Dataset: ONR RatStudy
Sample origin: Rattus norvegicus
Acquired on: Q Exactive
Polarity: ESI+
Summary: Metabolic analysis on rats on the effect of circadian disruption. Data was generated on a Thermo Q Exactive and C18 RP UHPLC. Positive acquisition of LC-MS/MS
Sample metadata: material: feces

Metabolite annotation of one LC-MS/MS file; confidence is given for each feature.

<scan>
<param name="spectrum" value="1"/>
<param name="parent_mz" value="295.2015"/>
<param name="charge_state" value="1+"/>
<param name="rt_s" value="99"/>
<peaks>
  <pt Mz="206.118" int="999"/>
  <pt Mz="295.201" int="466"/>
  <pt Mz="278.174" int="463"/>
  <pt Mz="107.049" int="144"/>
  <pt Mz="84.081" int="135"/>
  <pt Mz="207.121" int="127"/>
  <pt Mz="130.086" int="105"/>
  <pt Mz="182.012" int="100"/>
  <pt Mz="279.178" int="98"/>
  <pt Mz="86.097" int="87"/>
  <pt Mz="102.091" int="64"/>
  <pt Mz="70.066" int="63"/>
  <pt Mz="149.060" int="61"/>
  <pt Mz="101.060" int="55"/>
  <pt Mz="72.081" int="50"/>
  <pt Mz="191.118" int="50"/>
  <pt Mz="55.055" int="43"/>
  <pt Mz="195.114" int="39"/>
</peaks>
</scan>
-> Composition C16H27N2O3+; not identified further.
Peak formulas, by exact mass: 55.055 = C4H7+; 70.066 = C4H8N+; 72.081 = C4H10N+; 84.081 = C5H10N+; 86.097 = C5H12N+; 101.060 = C5H9O2+; 102.091 = C5H12NO+; 107.049 = C7H7O+; 130.086 = C6H12NO2+; 149.060 = C9H9O2+; 191.118 = C11H15N2O+; 206.118 = C12H16NO2+; 278.174 = C16H24NO3+; 295.201 = precursor

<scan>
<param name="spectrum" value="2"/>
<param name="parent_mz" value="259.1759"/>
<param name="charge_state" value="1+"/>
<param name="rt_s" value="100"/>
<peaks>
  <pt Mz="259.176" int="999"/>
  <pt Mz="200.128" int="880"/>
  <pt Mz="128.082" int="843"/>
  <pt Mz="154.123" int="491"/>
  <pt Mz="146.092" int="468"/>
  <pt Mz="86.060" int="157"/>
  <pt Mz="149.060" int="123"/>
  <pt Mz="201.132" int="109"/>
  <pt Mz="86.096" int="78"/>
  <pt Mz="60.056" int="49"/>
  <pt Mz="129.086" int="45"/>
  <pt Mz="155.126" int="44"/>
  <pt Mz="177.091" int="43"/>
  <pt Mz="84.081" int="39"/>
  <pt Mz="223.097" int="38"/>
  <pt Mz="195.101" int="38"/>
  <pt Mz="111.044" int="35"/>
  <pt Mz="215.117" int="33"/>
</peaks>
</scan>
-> C11H23N4O3+; most likely C11H22N4O3 as [M+H]+. No structure assigned. Likely class: Carboxylic acids and derivatives.
Peak formulas, by exact mass: 84.081 = C5H10N+; 86.060 = C4H8NO+; 86.096 = C5H12N+; 128.082 = C5H10N3O+; 146.092 = C5H12N3O2+; 154.123 = C9H16NO+; 200.128 = C10H18NO3+; 259.176 = precursor

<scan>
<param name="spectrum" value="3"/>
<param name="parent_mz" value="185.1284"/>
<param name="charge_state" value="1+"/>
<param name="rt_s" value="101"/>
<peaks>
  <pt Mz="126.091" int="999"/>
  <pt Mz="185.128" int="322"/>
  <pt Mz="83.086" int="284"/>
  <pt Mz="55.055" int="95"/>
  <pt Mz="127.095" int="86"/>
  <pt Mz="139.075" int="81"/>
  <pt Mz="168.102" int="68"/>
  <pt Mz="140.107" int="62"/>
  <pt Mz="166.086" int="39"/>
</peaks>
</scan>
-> Composition C9H17N2O2+; not identified further.
Peak formulas, by exact mass: 55.055 = C4H7+; 83.086 = C6H11+; 126.091 = C7H12NO+; 139.075 = C8H11O2+; 140.107 = C8H14NO+; 168.102 = C9H14NO2+; 185.128 = precursor

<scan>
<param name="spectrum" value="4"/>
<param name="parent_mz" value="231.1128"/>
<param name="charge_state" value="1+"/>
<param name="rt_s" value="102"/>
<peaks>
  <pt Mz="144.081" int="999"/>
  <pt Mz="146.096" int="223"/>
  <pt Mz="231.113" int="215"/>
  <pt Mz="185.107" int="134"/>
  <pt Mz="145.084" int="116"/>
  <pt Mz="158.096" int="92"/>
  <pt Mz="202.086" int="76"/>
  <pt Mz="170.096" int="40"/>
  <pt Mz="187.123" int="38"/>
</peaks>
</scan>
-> C13H15N2O2+; most likely C13H14N2O2 as [M+H]+. No structure assigned.
Peak formulas, by exact mass: 144.081 = C10H10N+; 146.096 = C10H12N+; 158.096 = C11H12N+; 170.096 = C12H12N+; 185.107 = C12H13N2+; 202.086 = C12H12NO2+; 231.113 = precursor

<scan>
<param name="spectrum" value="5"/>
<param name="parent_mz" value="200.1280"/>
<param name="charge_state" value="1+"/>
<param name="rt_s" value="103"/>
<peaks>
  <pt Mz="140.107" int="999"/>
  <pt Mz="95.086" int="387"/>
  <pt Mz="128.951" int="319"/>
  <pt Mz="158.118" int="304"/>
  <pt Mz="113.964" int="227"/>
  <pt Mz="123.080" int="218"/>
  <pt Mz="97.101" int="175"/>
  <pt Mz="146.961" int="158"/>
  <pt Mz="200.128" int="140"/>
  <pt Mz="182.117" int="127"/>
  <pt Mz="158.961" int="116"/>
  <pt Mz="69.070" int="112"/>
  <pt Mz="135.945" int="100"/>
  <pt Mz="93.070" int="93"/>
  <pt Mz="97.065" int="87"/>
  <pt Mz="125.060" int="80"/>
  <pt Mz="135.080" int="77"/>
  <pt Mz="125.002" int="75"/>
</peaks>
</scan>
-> C10H18NO3+; most likely C10H17NO3 as [M+H]+. No structure assigned.
Peak formulas, by exact mass: 69.070 = C5H9+; 93.070 = C7H9+; 95.086 = C7H11+; 97.065 = C6H9O+; 97.101 = C7H13+; 123.080 = C8H11O+; 125.060 = C7H9O2+; 135.080 = C9H11O+; 140.107 = C8H14NO+; 158.118 = C8H16NO2+; 182.117 = C10H16NO2+; 200.128 = precursor

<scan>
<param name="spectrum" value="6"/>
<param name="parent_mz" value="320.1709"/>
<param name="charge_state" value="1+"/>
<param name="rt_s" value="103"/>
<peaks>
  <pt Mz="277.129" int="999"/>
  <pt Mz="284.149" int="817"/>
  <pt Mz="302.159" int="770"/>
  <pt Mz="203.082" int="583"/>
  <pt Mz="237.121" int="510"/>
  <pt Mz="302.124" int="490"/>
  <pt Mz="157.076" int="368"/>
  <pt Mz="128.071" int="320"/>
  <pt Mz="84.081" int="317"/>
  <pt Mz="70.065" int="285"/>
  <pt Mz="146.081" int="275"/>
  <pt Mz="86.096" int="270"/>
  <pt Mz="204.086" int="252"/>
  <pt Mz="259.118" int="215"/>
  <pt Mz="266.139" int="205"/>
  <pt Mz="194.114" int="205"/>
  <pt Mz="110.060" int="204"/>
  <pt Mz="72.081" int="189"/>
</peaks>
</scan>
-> C14H26NO7+; most likely C14H25NO7 as [M+H]+. No structure assigned.
Peak formulas, by exact mass: 70.065 = C4H8N+; 72.081 = C4H10N+; 84.081 = C5H10N+; 86.096 = C5H12N+; 110.060 = C6H8NO+; 128.071 = C6H10NO2+; 146.081 = C6H12NO3+; 259.118 = C12H19O6+; 266.139 = C14H20NO4+; 277.129 = C12H21O7+; 284.149 = C14H22NO5+; 302.159 = C14H24NO6+

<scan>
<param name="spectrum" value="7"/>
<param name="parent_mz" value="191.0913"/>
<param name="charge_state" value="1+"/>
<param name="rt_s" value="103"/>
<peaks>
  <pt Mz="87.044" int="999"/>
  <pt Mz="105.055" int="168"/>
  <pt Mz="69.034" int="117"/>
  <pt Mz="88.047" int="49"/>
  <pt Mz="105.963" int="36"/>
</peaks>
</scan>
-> C8H15O5+; most likely C8H14O5 as [M+H]+. No structure assigned.
Peak formulas, by exact mass: 69.034 = C4H5O+; 87.044 = C4H7O2+; 105.055 = C4H9O3+
Ranked candidates for C8H14O5 [M+H]+: CC(O)CC(=O)OC(C)CC(=O)O: 0.26; something else: 0.74

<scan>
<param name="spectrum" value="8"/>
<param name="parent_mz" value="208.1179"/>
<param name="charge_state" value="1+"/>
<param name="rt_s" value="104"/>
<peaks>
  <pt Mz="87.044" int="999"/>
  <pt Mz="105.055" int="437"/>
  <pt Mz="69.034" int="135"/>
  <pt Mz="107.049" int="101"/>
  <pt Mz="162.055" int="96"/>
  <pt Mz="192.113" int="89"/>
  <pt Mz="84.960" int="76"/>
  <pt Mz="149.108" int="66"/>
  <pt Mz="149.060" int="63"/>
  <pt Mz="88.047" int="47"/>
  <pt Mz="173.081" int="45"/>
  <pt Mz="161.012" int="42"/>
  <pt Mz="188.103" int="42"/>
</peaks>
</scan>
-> C8H18NO5+; most likely C8H14O5 as [M+NH4]+. No structure assigned.
Peak formulas, by exact mass: 69.034 = C4H5O+; 87.044 = C4H7O2+; 105.055 = C4H9O3+; 107.049 = C7H7O+; 173.081 = C8H13O4+
Ranked candidates for C8H14O5 [M+NH4]+: CC(O)CC(=O)OC(C)CC(=O)O: 0.18; 4-hydroxybutanoyl 3-hydroxybutanoate, CC(O)CC(=O)OC(=O)CCCO: 0.03; something else: 0.79

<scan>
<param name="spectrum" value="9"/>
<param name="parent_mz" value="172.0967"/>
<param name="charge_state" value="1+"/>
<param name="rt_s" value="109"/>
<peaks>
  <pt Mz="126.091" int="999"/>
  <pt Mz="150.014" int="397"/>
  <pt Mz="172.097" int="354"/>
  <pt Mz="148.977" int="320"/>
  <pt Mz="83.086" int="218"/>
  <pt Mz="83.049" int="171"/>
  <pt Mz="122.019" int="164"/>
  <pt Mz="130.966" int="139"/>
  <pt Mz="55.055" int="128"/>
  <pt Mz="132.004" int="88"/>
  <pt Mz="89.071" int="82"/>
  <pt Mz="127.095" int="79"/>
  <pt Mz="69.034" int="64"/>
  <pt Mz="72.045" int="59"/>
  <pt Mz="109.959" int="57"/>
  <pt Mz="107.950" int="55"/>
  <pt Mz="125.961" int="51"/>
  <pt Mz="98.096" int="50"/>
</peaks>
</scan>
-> C8H14NO3+; most likely C8H13NO3 as [M+H]+. No structure assigned.
Peak formulas, by exact mass: 55.055 = C4H7+; 69.034 = C4H5O+; 72.045 = C3H6NO+; 83.049 = C5H7O+; 83.086 = C6H11+; 98.096 = C6H12N+; 126.091 = C7H12NO+; 172.097 = precursor

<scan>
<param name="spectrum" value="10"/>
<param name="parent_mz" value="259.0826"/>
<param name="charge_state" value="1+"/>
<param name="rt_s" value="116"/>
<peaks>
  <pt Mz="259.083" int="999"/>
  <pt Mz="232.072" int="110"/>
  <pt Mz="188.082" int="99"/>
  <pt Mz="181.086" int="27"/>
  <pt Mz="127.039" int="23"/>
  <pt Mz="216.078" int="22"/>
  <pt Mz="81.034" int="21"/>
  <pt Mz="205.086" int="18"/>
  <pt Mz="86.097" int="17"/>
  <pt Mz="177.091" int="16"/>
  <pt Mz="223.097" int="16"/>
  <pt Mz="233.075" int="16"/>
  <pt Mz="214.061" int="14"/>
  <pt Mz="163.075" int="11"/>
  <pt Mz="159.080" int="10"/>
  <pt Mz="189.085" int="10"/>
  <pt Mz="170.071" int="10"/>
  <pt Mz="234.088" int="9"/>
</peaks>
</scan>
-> Composition C12H11N4O3+; not identified further.
Peak formulas, by exact mass: 81.034 = C5H5O+; 127.039 = C6H7O3+; 163.075 = C10H11O2+; 170.071 = C10H8N3+; 177.091 = C9H11N3O+•; 188.082 = C10H10N3O+; 205.086 = C10H11N3O2+•; 214.061 = C11H8N3O2+; 216.078 = C11H10N3O2+; 232.072 = C11H10N3O3+; 259.083 = precursor

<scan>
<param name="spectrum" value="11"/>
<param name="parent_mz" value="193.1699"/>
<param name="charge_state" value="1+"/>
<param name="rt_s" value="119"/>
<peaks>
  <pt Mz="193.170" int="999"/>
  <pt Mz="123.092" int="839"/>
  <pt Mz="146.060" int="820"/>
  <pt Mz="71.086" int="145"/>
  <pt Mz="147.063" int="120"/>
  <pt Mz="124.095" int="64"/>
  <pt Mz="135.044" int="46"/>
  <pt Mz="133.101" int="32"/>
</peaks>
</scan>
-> Composition C12H21N2+; not identified further.
Peak formulas, by exact mass: 71.086 = C5H11+; 123.092 = C7H11N2+; 193.170 = precursor

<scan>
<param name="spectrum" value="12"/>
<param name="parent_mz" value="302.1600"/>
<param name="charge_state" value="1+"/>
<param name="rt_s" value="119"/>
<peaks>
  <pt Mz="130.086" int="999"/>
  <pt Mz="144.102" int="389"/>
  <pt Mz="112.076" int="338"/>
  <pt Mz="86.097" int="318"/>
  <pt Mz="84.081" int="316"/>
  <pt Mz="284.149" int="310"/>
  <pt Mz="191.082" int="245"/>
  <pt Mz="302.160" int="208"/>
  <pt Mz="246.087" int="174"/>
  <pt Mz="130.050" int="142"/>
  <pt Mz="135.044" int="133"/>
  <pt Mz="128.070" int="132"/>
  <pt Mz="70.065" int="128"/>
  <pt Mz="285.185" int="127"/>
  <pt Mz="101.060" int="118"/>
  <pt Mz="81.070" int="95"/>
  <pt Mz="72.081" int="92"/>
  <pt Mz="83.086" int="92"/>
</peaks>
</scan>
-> C14H24NO6+; most likely C14H23NO6 as [M+H]+. No structure assigned.
Peak formulas, by exact mass: 70.065 = C4H8N+; 72.081 = C4H10N+; 81.070 = C6H9+; 83.086 = C6H11+; 84.081 = C5H10N+; 86.097 = C5H12N+; 101.060 = C5H9O2+; 112.076 = C6H10NO+; 128.070 = C6H10NO2+; 130.050 = C5H8NO3+; 130.086 = C6H12NO2+; 135.044 = C8H7O2+; 144.102 = C7H14NO2+; 284.149 = C14H22NO5+; 302.160 = precursor

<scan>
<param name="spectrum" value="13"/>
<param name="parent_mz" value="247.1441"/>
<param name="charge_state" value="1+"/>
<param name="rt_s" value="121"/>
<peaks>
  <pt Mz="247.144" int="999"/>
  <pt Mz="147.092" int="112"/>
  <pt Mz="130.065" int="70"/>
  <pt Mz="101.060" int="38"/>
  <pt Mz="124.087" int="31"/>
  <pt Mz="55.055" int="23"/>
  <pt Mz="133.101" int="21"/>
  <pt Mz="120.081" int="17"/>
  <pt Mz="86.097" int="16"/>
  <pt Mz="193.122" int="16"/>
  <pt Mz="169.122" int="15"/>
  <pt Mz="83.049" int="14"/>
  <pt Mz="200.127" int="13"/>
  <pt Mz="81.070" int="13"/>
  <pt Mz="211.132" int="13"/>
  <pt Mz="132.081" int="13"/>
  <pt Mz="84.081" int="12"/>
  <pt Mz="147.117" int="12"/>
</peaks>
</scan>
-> Composition C14H19N2O2+; not identified further.
Peak formulas, by exact mass: 55.055 = C4H7+; 81.070 = C6H9+; 83.049 = C5H7O+; 84.081 = C5H10N+; 86.097 = C5H12N+; 101.060 = C5H9O2+; 120.081 = C8H10N+; 130.065 = C9H8N+; 132.081 = C9H10N+; 147.092 = C9H11N2+; 147.117 = C11H15+; 169.122 = C10H17O2+; 193.122 = C12H17O2+; 247.144 = precursor

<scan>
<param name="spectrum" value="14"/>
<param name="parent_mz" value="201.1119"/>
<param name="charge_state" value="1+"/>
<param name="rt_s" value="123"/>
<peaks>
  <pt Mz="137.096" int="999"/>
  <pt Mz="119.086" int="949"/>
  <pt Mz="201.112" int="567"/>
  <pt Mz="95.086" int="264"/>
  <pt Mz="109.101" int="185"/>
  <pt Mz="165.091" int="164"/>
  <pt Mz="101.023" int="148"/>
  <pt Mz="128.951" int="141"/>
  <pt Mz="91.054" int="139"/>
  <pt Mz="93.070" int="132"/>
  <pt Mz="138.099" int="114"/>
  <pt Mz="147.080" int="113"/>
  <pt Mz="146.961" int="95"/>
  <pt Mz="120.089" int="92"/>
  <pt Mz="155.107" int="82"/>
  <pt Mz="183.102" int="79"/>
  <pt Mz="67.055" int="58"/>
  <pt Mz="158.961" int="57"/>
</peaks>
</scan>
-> Composition C10H17O4+; not identified further.
Peak formulas, by exact mass: 67.055 = C5H7+; 91.054 = C7H7+; 93.070 = C7H9+; 95.086 = C7H11+; 101.023 = C4H5O3+; 109.101 = C8H13+; 119.086 = C9H11+; 137.096 = C9H13O+; 147.080 = C10H11O+; 155.107 = C9H15O2+; 165.091 = C10H13O2+; 183.102 = C10H15O3+; 201.112 = precursor

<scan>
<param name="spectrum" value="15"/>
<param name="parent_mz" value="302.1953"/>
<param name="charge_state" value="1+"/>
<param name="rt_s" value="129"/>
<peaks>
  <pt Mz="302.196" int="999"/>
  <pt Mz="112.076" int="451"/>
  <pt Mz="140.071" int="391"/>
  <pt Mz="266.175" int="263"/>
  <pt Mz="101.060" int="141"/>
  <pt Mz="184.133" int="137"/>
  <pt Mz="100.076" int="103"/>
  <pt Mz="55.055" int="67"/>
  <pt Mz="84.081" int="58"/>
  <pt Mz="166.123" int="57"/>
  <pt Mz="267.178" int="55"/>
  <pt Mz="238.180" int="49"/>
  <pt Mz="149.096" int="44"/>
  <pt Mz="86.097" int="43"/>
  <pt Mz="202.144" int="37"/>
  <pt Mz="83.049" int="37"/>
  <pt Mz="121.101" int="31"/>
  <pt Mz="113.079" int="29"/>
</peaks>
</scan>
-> C15H28NO5+; most likely C15H27NO5 as [M+H]+. No structure assigned.
Peak formulas, by exact mass: 55.055 = C4H7+; 83.049 = C5H7O+; 84.081 = C5H10N+; 86.097 = C5H12N+; 100.076 = C5H10NO+; 101.060 = C5H9O2+; 112.076 = C6H10NO+; 140.071 = C7H10NO2+; 149.096 = C10H13O+; 166.123 = C10H16NO+; 184.133 = C10H18NO2+; 202.144 = C10H20NO3+; 238.180 = C14H24NO2+; 266.175 = C15H24NO3+; 302.196 = precursor

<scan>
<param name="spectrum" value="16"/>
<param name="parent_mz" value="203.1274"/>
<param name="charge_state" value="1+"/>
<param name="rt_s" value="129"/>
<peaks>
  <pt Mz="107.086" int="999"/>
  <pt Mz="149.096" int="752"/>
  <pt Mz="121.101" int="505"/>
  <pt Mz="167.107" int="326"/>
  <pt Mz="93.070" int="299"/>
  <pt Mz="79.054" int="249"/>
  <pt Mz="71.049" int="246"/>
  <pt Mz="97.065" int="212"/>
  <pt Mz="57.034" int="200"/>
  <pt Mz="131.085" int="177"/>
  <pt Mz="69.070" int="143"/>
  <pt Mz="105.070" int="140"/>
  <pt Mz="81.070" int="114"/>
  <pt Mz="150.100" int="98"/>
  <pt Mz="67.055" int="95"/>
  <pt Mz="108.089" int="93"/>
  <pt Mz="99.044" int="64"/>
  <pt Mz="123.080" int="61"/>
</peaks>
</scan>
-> C10H19O4+; most likely C10H18O4 as [M+H]+. No structure assigned.
Peak formulas, by exact mass: 57.034 = C3H5O+; 67.055 = C5H7+; 69.070 = C5H9+; 71.049 = C4H7O+; 79.054 = C6H7+; 81.070 = C6H9+; 93.070 = C7H9+; 97.065 = C6H9O+; 99.044 = C5H7O2+; 105.070 = C8H9+; 107.086 = C8H11+; 123.080 = C8H11O+; 131.085 = C10H11+; 149.096 = C10H13O+; 167.107 = C10H15O2+

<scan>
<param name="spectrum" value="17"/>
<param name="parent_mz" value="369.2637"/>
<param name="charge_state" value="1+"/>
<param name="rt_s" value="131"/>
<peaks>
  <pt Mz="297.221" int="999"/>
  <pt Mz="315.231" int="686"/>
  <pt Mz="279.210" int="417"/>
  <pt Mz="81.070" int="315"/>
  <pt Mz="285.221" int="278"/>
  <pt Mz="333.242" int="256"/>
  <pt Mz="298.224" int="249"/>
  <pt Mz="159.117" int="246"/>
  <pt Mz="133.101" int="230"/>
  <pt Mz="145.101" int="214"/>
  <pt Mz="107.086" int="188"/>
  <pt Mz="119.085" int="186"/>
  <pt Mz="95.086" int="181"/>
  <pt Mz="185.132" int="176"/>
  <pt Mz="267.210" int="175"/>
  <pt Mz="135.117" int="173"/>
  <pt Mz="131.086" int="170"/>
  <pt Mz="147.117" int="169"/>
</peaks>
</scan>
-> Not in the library, but it fragments like 5beta-Bufol (CC(CCCC(C)(O)CO)C1CCC2C3C(O)CC4CC(O)CCC4(C)C3CC(O)C12C) offset by -84.0939 = -C6H12. That gives C21H36O5 ([M+H]+). Treat the relationship as a lead only.
Peak formulas, by exact mass: 95.086 = C7H11+; 107.086 = C8H11+; 119.085 = C9H11+; 131.086 = C10H11+; 135.117 = C10H15+; 145.101 = C11H13+; 147.117 = C11H15+; 159.117 = C12H15+; 185.132 = C14H17+; 267.210 = C20H27+; 279.210 = C21H27+; 297.221 = C21H29O+; 315.231 = C21H31O2+; 333.242 = C21H33O3+

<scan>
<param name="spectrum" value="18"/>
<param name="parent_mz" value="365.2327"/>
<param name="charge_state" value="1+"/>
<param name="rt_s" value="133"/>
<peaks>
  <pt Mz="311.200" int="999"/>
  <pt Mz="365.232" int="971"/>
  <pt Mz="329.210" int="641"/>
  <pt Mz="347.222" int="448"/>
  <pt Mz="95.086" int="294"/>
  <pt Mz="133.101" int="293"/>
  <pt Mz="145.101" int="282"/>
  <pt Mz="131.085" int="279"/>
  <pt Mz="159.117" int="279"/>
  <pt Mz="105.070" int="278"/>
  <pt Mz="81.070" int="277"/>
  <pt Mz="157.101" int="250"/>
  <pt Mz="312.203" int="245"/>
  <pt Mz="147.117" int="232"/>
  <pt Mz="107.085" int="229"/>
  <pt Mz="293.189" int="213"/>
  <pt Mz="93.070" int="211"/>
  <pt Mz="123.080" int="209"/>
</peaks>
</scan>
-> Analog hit: 5-trans U-46619 | CCCCCC(O)C=CC1C2CC(CO2)C1CC=CCCCC(=O)O | [M+H]+ | delta +13.9793 | +O -H2. So [M+H]+ of C21H32O5. The link is tentative.
Peak formulas, by exact mass: 81.070 = C6H9+; 93.070 = C7H9+; 95.086 = C7H11+; 105.070 = C8H9+; 107.085 = C8H11+; 123.080 = C8H11O+; 131.085 = C10H11+; 145.101 = C11H13+; 147.117 = C11H15+; 157.101 = C12H13+; 159.117 = C12H15+; 293.189 = C21H25O+; 311.200 = C21H27O2+; 329.210 = C21H29O3+; 347.222 = C21H31O4+; 365.232 = precursor

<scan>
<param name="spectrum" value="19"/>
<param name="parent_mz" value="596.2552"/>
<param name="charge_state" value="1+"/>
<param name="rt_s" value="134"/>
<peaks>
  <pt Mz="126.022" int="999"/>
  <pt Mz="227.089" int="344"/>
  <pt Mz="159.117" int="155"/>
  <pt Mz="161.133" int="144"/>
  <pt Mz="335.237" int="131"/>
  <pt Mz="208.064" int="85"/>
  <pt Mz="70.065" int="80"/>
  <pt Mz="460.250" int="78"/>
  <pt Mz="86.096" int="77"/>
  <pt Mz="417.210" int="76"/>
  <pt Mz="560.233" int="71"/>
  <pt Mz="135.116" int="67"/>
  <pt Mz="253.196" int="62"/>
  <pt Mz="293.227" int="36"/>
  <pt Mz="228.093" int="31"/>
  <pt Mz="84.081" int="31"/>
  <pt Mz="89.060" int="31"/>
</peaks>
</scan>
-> C26H46NO10S2+; most likely C26H45NO10S2 as [M+H]+. No structure assigned. Likely class: Steroids and steroid derivatives.
Peak formulas, by exact mass: 70.065 = C4H8N+; 86.096 = C5H12N+; 126.022 = C2H8NO3S+; 135.116 = C10H15+; 159.117 = C12H15+; 161.133 = C12H17+; 208.064 = C7H14NO4S+; 227.089 = C15H15S+; 253.196 = C19H25+; 335.237 = C24H31O+; 560.233 = C26H42NO8S2+

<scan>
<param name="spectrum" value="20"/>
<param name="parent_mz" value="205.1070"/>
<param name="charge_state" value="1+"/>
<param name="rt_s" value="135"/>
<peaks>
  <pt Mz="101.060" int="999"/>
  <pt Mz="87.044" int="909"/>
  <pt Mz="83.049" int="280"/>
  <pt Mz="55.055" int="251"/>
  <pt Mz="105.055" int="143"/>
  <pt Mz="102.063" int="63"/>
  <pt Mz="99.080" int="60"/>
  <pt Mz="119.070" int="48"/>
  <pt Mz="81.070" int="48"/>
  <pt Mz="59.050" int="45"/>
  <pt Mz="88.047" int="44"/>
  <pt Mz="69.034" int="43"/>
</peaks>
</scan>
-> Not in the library, but it fragments like 3-hydroxybutyroyl 5-aminovaleric acid (CC(O)CC(=O)NCCCCC(=O)O) offset by +0.9840 = +O -HN. That gives C9H16O5 ([M+H]+). The scaffold is a hypothesis.
Peak formulas, by exact mass: 55.055 = C4H7+; 69.034 = C4H5O+; 83.049 = C5H7O+; 87.044 = C4H7O2+; 101.060 = C5H9O2+; 105.055 = C4H9O3+; 119.070 = C5H11O3+

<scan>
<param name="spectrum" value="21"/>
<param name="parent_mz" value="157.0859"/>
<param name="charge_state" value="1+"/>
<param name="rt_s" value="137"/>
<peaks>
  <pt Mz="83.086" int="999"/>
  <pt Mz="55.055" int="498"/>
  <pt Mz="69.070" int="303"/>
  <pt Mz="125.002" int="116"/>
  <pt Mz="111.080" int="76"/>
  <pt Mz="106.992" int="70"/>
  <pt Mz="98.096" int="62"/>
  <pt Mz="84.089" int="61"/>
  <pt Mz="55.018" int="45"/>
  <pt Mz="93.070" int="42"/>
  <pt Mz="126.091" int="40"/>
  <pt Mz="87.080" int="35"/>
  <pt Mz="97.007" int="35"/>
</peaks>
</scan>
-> Composition C8H13O3+; not identified further.
Peak formulas, by exact mass: 55.018 = C3H3O+; 55.055 = C4H7+; 69.070 = C5H9+; 83.086 = C6H11+; 93.070 = C7H9+; 111.080 = C7H11O+

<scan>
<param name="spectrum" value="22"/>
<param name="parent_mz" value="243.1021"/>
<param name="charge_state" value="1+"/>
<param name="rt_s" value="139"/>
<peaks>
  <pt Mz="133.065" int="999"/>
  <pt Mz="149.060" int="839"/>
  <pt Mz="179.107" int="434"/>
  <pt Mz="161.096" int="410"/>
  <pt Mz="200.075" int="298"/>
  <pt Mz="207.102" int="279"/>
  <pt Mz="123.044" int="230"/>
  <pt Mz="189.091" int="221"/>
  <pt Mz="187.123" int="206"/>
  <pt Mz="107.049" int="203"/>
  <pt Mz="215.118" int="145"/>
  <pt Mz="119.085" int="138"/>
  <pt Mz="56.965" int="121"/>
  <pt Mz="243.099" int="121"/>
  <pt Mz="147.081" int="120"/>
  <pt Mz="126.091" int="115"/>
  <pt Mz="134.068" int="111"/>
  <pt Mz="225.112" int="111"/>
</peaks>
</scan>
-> Composition C15H15O3+; not identified further.
Peak formulas, by exact mass: 107.049 = C7H7O+; 119.085 = C9H11+; 123.044 = C7H7O2+; 133.065 = C9H9O+; 147.081 = C10H11O+; 149.060 = C9H9O2+; 161.096 = C11H13O+; 189.091 = C12H13O2+; 243.099 = precursor
Ranked candidates for C15H14O3 [M+H]+: 7,4'-Dihydroxyflavan, Oc1ccc(C2CCc3ccc(O)cc3O2)cc1: 0.10; Equol, Oc1ccc(C2COc3cc(O)ccc3C2)cc1: 0.06; something else: 0.84

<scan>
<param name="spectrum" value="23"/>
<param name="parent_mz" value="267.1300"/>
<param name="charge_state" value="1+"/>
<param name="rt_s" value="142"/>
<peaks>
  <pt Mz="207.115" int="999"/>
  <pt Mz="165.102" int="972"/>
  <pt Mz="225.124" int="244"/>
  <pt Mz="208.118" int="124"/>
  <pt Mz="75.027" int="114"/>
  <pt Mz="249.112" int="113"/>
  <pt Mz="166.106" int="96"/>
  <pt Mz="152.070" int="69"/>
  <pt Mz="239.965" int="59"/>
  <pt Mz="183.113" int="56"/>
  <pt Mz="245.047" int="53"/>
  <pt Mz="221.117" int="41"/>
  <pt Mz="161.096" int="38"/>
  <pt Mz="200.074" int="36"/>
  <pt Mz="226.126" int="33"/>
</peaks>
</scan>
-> Not annotated.

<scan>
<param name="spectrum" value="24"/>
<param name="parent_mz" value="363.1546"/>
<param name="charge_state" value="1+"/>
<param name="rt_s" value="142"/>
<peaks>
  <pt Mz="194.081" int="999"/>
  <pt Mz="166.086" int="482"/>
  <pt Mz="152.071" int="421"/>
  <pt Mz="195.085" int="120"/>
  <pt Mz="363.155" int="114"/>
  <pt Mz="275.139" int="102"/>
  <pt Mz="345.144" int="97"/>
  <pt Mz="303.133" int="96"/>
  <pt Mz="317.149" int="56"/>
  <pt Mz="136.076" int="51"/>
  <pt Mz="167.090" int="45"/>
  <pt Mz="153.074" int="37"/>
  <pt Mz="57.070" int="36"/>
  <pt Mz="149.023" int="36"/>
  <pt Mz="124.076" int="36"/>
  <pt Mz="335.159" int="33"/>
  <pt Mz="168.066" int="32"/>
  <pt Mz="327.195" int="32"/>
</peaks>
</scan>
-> C18H23N2O6+; most likely C18H22N2O6 as [M+H]+. No structure assigned.
Peak formulas, by exact mass: 136.076 = C8H10NO+; 152.071 = C8H10NO2+; 166.086 = C9H12NO2+; 194.081 = C10H12NO3+; 275.139 = C15H19N2O3+; 303.133 = C16H19N2O4+; 317.149 = C17H21N2O4+; 345.144 = C18H21N2O5+; 363.155 = precursor

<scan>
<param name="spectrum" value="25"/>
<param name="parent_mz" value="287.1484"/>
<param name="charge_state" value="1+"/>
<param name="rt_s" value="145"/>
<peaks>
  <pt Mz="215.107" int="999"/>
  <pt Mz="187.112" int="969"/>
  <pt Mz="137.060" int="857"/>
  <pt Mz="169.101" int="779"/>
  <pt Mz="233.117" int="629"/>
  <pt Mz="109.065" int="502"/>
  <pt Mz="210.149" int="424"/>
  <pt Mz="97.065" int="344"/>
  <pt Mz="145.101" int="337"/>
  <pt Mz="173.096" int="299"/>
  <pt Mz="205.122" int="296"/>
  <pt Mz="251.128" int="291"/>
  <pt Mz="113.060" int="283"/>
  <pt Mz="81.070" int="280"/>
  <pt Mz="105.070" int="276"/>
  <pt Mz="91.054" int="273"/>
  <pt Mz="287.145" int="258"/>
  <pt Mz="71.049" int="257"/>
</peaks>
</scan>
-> C14H23O6+; most likely C14H22O6 as [M+H]+. No structure assigned.
Peak formulas, by exact mass: 71.049 = C4H7O+; 81.070 = C6H9+; 91.054 = C7H7+; 97.065 = C6H9O+; 105.070 = C8H9+; 109.065 = C7H9O+; 113.060 = C6H9O2+; 137.060 = C8H9O2+; 145.101 = C11H13+; 169.101 = C13H13+; 173.096 = C12H13O+; 187.112 = C13H15O+; 205.122 = C13H17O2+; 215.107 = C14H15O2+; 233.117 = C14H17O3+; 251.128 = C14H19O4+

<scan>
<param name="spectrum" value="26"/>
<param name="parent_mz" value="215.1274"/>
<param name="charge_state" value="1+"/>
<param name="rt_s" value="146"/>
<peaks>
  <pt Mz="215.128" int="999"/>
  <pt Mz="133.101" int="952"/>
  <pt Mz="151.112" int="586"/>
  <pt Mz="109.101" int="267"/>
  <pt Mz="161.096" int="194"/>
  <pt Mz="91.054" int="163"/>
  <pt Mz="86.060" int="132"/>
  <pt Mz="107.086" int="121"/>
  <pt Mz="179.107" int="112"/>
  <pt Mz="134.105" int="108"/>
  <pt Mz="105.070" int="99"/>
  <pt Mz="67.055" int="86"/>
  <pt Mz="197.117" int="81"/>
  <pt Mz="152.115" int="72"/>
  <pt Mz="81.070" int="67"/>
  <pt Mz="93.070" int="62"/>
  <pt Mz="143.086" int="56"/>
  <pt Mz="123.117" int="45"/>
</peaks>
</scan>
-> Composition C11H19O4+; not identified further.
Peak formulas, by exact mass: 67.055 = C5H7+; 81.070 = C6H9+; 91.054 = C7H7+; 93.070 = C7H9+; 105.070 = C8H9+; 107.086 = C8H11+; 109.101 = C8H13+; 123.117 = C9H15+; 143.086 = C11H11+; 151.112 = C10H15O+; 161.096 = C11H13O+; 179.107 = C11H15O2+; 197.117 = C11H17O3+; 215.128 = precursor

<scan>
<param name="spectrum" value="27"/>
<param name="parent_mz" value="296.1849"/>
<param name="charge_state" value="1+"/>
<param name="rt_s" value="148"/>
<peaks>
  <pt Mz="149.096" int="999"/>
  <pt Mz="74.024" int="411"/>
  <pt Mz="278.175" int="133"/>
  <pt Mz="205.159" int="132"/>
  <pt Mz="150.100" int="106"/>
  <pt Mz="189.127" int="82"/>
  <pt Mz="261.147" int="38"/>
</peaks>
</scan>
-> Composition C16H26NO4+; not identified further.
Peak formulas, by exact mass: 74.024 = C2H4NO2+; 149.096 = C10H13O+; 189.127 = C13H17O+; 205.159 = C14H21O+; 278.175 = C16H24NO3+

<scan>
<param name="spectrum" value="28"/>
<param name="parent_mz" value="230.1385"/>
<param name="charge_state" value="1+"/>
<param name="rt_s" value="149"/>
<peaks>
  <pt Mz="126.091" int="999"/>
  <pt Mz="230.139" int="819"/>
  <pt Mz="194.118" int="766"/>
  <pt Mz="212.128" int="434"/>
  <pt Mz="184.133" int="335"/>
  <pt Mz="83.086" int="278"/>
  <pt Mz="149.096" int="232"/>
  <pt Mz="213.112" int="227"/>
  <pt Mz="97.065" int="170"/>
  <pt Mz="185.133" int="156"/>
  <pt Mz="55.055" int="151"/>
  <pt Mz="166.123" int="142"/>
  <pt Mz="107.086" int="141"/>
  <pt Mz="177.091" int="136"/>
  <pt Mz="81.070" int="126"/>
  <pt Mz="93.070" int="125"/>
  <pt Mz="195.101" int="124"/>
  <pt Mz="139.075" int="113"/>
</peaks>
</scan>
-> C11H20NO4+; most likely C11H19NO4 as [M+H]+. No structure assigned.
Peak formulas, by exact mass: 55.055 = C4H7+; 81.070 = C6H9+; 83.086 = C6H11+; 93.070 = C7H9+; 97.065 = C6H9O+; 107.086 = C8H11+; 126.091 = C7H12NO+; 139.075 = C8H11O2+; 149.096 = C10H13O+; 166.123 = C10H16NO+; 177.091 = C11H13O2+; 184.133 = C10H18NO2+; 194.118 = C11H16NO2+; 195.101 = C11H15O3+; 212.128 = C11H18NO3+; 213.112 = C11H17O4+; 230.139 = precursor

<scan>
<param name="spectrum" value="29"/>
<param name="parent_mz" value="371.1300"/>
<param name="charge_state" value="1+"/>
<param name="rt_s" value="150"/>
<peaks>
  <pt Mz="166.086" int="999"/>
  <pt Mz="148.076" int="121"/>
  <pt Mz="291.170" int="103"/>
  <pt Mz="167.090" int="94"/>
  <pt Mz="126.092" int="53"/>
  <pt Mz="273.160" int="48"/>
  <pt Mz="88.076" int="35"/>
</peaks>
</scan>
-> Not annotated.
